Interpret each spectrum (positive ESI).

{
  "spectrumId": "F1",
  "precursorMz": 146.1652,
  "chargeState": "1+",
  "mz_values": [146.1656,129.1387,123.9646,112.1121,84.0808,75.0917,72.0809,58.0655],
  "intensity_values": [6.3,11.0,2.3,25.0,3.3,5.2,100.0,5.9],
  "ion": ["C7H20N3+ precursor","C7H17N2+ (NH3 lost)","","","","C3H11N2+ (C4H9N lost)","C4H10N+ (piece *CCCCN)","C3H8N+ (C4H12N2 lost)"]
}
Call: [M+H]+, C7H19N3, NCCCCNCCCN, spermidine [level 2]. (Organic nitrogen compounds > Organonitrogen compounds). Elutes at 151 s. Collision energy 40.

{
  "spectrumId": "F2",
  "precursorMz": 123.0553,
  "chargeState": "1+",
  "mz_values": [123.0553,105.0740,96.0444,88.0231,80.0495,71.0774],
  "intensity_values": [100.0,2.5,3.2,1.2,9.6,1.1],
  "ion": ["C6H7N2O+ precursor","","C5H6NO+ (HCN lost)","","C5H6N+ (HNCO lost)",""]
}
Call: Likely formula C6H6N2O ([M+H]+, ion C6H7N2O+). Elutes at 151 s. Collision energy 40.
Structure candidates for C6H6N2O [M+H]+, most likely first: Nicotinamide, NC(=O)c1cccnc1 (0.30); Isonicotinamide, NC(=O)c1ccncc1 (0.30); other (0.40)

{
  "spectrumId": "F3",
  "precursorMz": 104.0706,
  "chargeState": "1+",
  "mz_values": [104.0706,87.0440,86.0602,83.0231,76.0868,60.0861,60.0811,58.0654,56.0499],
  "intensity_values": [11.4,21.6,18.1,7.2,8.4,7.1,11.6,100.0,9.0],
  "ion": ["C4H10NO2+ precursor","C4H7O2+ (NH3 lost)","C4H8NO+ (H2O lost)","","","","C3H10N+ (CO2 lost)","C3H8N+ (CH2O2 lost)","C3H6N+ (CH4O2 lost)"]
}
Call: Likely formula C4H9NO2 ([M+H]+, ion C4H10NO2+). Elutes at 153 s. Collision energy 40.

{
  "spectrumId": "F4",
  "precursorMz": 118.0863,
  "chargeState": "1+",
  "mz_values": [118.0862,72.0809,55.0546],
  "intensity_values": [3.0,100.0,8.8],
  "ion": ["C5H12NO2+ precursor","C4H10N+ (CH2O2 lost)","C4H7+ (CH5NO2 lost)"]
}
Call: Composition C5H12NO2+; not identified further. Likely class: Carboxylic acids and derivatives. Elutes at 162 s. Collision energy 40.

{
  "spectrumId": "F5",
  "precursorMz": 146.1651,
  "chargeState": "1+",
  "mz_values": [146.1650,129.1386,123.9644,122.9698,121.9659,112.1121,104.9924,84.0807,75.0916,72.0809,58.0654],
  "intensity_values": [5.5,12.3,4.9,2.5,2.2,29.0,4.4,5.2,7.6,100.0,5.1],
  "ion": ["C7H20N3+ precursor","C7H17N2+ (NH3 lost)","","","","","","","C3H11N2+ (C4H9N lost)","C4H10N+ (piece *CCCCN)","C3H8N+ (C4H12N2 lost)"]
}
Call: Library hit: spermidine; C7H19N3; [M+H]+; NCCCCNCCCN. Belongs to Organonitrogen compounds. Elutes at 163 s. Collision energy 40.

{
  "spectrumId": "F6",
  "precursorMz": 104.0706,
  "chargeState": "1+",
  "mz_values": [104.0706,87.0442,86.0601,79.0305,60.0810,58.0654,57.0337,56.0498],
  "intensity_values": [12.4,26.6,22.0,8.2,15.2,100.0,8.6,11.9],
  "ion": ["C4H10NO2+ precursor","C4H7O2+ (NH3 lost)","C4H8NO+ (H2O lost)","","C3H10N+ (CO2 lost)","C3H8N+ (CH2O2 lost)","C3H5O+ (CH5NO lost)","C3H6N+ (CH4O2 lost)"]
}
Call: Likely formula C4H9NO2 ([M+H]+, ion C4H10NO2+). Elutes at 165 s. Collision energy 40.

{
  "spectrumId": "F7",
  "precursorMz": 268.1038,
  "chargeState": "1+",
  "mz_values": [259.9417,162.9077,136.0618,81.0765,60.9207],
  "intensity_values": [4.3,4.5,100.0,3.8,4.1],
  "ion": ["","","C5H6N5+","",""]
}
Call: Composition C10H14N5O4+; not identified further. Elutes at 169 s. Collision energy 40.
Structure candidates for C10H13N5O4 [M+H]+, most likely first: Adenosine, Nc1ncnc2c1ncn2C1OC(CO)C(O)C1O (0.30); 2-(hydroxymethyl)-5-(2-imino-1H-purin-9-yl)oxolane-3,4-diol, N=c1nc2c(c[nH]1)ncn2C1OC(CO)C(O)C1O (0.06); other (0.64)

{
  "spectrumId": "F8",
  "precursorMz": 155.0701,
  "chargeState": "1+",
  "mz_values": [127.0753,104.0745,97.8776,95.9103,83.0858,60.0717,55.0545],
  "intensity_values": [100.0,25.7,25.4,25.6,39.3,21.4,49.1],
  "ion": ["C7H11O2+ (CO lost)","","","","C6H11+ (C2O3 lost)","","C4H7+"]
}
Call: Composition C8H11O3+; not identified further. Elutes at 170 s. Collision energy 40.
Structure candidates for C8H10O3 [M+H]+, most likely first: 3-but-2-en-2-yloxolane-2,5-dione, CC=C(C)C1CC(=O)OC1=O (0.12); 4-acetyl-5-oxohex-3-enal, CC(=O)C(=CCC=O)C(C)=O (0.07); 2-acetyl-4,5-dimethylfuran-3-one, CC(=O)C1OC(C)=C(C)C1=O (0.04); 3-butylideneoxolane-2,5-dione, CCCC=C1CC(=O)OC1=O (0.03); other (0.74)

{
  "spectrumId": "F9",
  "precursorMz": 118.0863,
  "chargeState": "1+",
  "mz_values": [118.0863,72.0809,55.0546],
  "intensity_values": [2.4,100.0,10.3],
  "ion": ["C5H12NO2+ precursor","C4H10N+ (CH2O2 lost)","C4H7+ (CH5NO2 lost)"]
}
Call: Composition C5H12NO2+; not identified further. Likely class: Carboxylic acids and derivatives. Elutes at 174 s. Collision energy 40.

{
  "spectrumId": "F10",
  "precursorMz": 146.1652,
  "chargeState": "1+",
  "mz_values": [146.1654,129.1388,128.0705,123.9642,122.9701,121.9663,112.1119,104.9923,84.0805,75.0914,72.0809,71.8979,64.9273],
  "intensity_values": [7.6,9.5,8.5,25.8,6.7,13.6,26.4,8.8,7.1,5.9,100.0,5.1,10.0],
  "ion": ["C7H20N3+ precursor","C7H17N2+ (NH3 lost)","","","","","","","","C3H11N2+ (C4H9N lost)","C4H10N+ (C3H10N2 lost)","",""]
}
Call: [M+H]+ of C7H19N3: spermidine, NCCCCNCCCN, or an isomer much like it. Likely class: Organonitrogen compounds. Elutes at 175 s. Collision energy 40.
Structure candidates for C7H19N3 [M+H]+, most likely first: spermidine, NCCCCNCCCN (0.50); other (0.50)

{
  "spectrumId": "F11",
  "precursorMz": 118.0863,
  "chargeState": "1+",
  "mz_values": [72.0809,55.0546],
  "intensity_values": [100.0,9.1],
  "ion": ["C4H10N+ (CH2O2 lost)","C4H7+ (CH5NO2 lost)"]
}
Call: Composition C5H12NO2+; not identified further. Likely class: Carboxylic acids and derivatives. Elutes at 186 s. Collision energy 40.

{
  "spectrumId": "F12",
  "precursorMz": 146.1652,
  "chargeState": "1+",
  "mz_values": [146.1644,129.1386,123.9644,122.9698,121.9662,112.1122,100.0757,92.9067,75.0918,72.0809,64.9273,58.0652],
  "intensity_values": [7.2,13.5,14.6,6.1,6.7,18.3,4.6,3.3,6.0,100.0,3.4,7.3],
  "ion": ["C7H20N3+ precursor","C7H17N2+ (NH3 lost)","","","","","","","C3H11N2+ (C4H9N lost)","C4H10N+ (piece *CCCCN)","","C3H8N+ (C4H12N2 lost)"]
}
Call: Putatively spermidine (C7H19N3, [M+H]+): NCCCCNCCCN. Class: Organic nitrogen compounds > Organonitrogen compounds. Elutes at 187 s. Collision energy 40.

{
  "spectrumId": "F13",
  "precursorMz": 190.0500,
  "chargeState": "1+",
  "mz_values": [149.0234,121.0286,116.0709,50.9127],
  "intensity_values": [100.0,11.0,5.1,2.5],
  "ion": ["C8H5O3+ (C2H3N lost)","C7H5O2+ (C3H3NO lost)","",""]
}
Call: Composition C10H8NO3+; not identified further. Elutes at 190 s. Collision energy 40.

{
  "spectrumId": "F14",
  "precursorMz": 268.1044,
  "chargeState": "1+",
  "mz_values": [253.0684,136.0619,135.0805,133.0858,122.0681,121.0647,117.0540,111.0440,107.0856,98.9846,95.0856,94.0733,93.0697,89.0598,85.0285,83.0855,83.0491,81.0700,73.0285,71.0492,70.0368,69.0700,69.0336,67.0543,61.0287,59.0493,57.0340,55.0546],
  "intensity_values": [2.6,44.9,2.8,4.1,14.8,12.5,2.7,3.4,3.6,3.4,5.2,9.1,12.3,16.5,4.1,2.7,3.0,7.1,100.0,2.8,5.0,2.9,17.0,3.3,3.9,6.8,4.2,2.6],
  "ion": ["","C5H6N5+","","","","","","","","","C7H11+","","C7H9+","C4H9O2+","C4H5O2+","","","C6H9+","C3H5O2+","","","","C4H5O+","","","C3H7O+","C3H5O+",""]
}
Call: Likely formula C10H13N5O4 ([M+H]+, ion C10H14N5O4+). Elutes at 194 s. Collision energy 40.

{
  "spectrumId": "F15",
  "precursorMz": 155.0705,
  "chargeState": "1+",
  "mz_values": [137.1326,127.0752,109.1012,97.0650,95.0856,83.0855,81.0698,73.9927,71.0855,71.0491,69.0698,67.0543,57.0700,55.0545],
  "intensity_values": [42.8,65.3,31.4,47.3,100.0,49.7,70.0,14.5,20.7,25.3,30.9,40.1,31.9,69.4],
  "ion": ["","C7H11O2+ (CO lost)","","C6H9O+ (C2H2O2 lost)","","C6H11+ (C2O3 lost)","C6H9+ (C2H2O3 lost)","","C5H11+ (C3O3 lost)","C4H7O+ (C4H4O2 lost)","C5H9+ (C3H2O3 lost)","C5H7+ (C3H4O3 lost)","C4H9+ (C4H2O3 lost)","C4H7+"]
}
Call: Composition C8H11O3+; not identified further. Elutes at 195 s. Collision energy 40.
Structure candidates for C8H10O3 [M+H]+, most likely first: hexahydrophthalic anhydride, O=C1OC(=O)C2CCCCC12 (0.07); Hydroxytyrosol, OCCc1ccc(O)c(O)c1 (0.06); other (0.87)

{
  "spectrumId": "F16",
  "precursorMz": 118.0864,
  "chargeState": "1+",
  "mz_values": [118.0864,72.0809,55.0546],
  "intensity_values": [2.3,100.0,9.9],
  "ion": ["C5H12NO2+ precursor","C4H10N+ (CH2O2 lost)","C4H7+ (CH5NO2 lost)"]
}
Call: Composition C5H12NO2+; not identified further. Likely class: Carboxylic acids and derivatives. Elutes at 199 s. Collision energy 40.

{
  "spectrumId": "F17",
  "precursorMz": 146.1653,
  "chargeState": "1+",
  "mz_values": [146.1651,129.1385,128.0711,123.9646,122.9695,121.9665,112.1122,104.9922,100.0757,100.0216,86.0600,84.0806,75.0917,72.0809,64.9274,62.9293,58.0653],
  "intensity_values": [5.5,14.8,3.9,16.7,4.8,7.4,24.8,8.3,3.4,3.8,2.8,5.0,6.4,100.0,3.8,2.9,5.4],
  "ion": ["C7H20N3+ precursor","C7H17N2+ (NH3 lost)","","","","","","","","","","","C3H11N2+ (C4H9N lost)","C4H10N+ (piece *CCCCN)","","","C3H8N+ (C4H12N2 lost)"]
}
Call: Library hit: spermidine; C7H19N3; [M+H]+; C(N)CCCNCCCN. Belongs to Organic nitrogen compounds / Organonitrogen compounds. Elutes at 200 s. Collision energy 40.

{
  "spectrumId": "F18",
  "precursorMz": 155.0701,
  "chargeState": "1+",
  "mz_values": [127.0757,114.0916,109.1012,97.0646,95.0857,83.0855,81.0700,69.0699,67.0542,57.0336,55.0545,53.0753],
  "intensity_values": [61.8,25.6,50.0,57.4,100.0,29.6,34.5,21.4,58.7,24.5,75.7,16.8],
  "ion": ["C7H11O2+ (CO lost)","","","C6H9O+ (C2H2O2 lost)","","C6H11+ (C2O3 lost)","C6H9+ (C2H2O3 lost)","C5H9+ (C3H2O3 lost)","C5H7+ (C3H4O3 lost)","C3H5O+ (C5H6O2 lost)","C4H7+",""]
}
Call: Composition C8H11O3+; not identified further. Elutes at 207 s. Collision energy 40.

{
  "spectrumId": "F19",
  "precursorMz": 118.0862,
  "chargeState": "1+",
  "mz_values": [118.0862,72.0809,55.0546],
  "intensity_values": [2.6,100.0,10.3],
  "ion": ["C5H12NO2+ precursor","C4H10N+ (CH2O2 lost)","C4H7+ (CH5NO2 lost)"]
}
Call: Composition C5H12NO2+; not identified further. Likely class: Carboxylic acids and derivatives. Elutes at 210 s. Collision energy 40.

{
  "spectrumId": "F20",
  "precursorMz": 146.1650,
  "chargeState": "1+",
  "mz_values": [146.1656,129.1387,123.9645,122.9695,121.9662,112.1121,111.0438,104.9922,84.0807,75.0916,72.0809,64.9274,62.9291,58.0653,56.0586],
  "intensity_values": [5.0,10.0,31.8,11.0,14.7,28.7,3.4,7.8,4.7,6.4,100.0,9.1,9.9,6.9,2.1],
  "ion": ["C7H20N3+ precursor","C7H17N2+ (NH3 lost)","","","","","","","","C3H11N2+ (C4H9N lost)","C4H10N+ (C3H10N2 lost)","","","C3H8N+ (C4H12N2 lost)",""]
}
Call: [M+H]+ of C7H19N3: spermidine, NCCCCNCCCN, or an isomer much like it. Likely class: Organonitrogen compounds. Elutes at 212 s. Collision energy 40.
Structure candidates for C7H19N3 [M+H]+, most likely first: spermidine, NCCCCNCCCN (0.50); other (0.50)

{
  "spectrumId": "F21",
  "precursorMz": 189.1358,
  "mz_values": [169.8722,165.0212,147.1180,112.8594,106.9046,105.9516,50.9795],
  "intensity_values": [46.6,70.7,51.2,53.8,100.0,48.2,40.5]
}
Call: Unassigned. Elutes at 217 s. Collision energy 40.

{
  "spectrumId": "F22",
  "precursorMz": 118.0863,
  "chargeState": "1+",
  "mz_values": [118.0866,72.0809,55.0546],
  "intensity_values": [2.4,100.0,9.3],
  "ion": ["C5H12NO2+ precursor","C4H10N+ (CH2O2 lost)","C4H7+ (CH5NO2 lost)"]
}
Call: Composition C5H12NO2+; not identified further. Likely class: Carboxylic acids and derivatives. Elutes at 222 s. Collision energy 40.

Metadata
Sample origin: Mus musculus
Mass spectrometer: Thermo Q Exactive Plus Orbitrap
Study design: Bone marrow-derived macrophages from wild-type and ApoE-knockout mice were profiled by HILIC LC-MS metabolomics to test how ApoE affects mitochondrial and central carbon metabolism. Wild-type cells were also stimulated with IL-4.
Treatment: untreated
Genotype: wild type
Material: bone marrow-derived macrophages
This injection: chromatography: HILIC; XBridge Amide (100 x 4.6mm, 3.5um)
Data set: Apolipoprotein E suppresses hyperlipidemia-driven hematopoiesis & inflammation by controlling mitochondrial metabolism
